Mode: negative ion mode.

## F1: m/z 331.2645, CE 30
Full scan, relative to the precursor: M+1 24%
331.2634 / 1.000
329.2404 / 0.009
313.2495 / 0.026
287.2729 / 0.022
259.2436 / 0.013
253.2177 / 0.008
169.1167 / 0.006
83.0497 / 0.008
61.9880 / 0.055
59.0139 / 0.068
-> Fragments: 287.2729 C21H35-, 259.2436 C19H31-, 253.2177 C16H29O2-, 83.0497 C5H7O-, 59.0139 C2H3O2-. Ion formula C22H35O2-; adduct and structure open. Eluted at 0.7 min.

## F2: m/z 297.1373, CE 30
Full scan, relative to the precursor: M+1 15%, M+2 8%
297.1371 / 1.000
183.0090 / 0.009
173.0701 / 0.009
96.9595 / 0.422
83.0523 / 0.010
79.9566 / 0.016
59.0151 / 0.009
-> Likely formula C12H26O6S ([M-H]-, ion C12H25O6S-). Eluted at 0.7 min.

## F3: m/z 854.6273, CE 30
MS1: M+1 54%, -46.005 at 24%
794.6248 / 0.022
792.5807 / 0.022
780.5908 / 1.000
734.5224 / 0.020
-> Ion formula C48H89NO9P-; adduct and structure open. Eluted at 0.7 min.

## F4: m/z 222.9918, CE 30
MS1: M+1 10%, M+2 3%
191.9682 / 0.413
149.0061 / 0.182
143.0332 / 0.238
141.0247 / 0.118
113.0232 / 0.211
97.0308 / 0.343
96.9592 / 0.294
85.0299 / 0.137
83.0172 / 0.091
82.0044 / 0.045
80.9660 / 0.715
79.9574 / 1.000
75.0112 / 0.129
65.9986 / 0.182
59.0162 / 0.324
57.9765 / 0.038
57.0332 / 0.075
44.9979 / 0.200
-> Assigned ions: 96.9592 HO4S-, 80.9660 HO3S-. Ion formula C6H7O7S-; adduct and structure open. Eluted at 0.7 min.

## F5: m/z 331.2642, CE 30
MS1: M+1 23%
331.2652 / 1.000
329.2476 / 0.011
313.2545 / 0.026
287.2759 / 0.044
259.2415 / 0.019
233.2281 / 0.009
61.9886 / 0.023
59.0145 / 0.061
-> Peaks explained: 313.2545 C22H33O-, 287.2759 C21H35-, 233.2281 C17H29-, 59.0145 C2H3O2-. Ion formula C22H35O2-; adduct and structure open. Eluted at 0.8 min.

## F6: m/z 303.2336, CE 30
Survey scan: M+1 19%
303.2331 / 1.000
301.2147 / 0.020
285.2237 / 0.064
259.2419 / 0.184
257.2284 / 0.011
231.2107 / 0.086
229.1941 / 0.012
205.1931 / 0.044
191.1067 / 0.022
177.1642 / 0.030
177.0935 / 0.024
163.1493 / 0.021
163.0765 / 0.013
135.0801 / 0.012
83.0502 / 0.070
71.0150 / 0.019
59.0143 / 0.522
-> Fragment formulas: 259.2419 C19H31-, 231.2107 C17H27-, 83.0502 C5H7O-, 59.0143 C2H3O2-. Likely formula C20H32O2 ([M-H]-, ion C20H31O2-). Class: Fatty Acyls. Eluted at 0.8 min.

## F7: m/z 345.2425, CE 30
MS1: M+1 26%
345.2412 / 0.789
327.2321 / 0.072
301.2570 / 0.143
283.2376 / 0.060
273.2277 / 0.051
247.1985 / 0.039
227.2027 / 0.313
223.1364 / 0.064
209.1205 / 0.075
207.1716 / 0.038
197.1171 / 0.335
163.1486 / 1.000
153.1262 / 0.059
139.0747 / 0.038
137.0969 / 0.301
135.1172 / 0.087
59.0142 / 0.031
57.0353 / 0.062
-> Fragment formulas: 227.2027 C14H27O2-, 197.1171 C11H17O3-, 163.1486 C12H19-, 137.0969 C9H13O-. Ion formula C22H33O3-; adduct and structure open. Eluted at 0.8 min.

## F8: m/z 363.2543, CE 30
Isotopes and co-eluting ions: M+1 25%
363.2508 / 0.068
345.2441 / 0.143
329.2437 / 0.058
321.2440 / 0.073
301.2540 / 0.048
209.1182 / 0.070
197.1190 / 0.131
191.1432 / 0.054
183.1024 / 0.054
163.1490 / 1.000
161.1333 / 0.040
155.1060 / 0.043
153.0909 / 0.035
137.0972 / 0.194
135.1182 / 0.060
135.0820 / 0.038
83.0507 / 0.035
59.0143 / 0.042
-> Main product ions: 345.2441 C22H33O3-, 163.1490 C12H19-, 137.0972 C9H13O-. Ion formula C22H35O4-; adduct and structure open. Eluted at 0.9 min.

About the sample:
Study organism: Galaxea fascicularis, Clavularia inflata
Mass spectrometer: ABI Sciex 6600 TripleTOF
Sample: treatment: control (27 °C); material: whole coral holobiont; method: HILIC, negative mode; time: 72 h; chromatography: HILIC; ACQUITY UPLC BEH Amide (100 x 2.1mm,1.7um)
Data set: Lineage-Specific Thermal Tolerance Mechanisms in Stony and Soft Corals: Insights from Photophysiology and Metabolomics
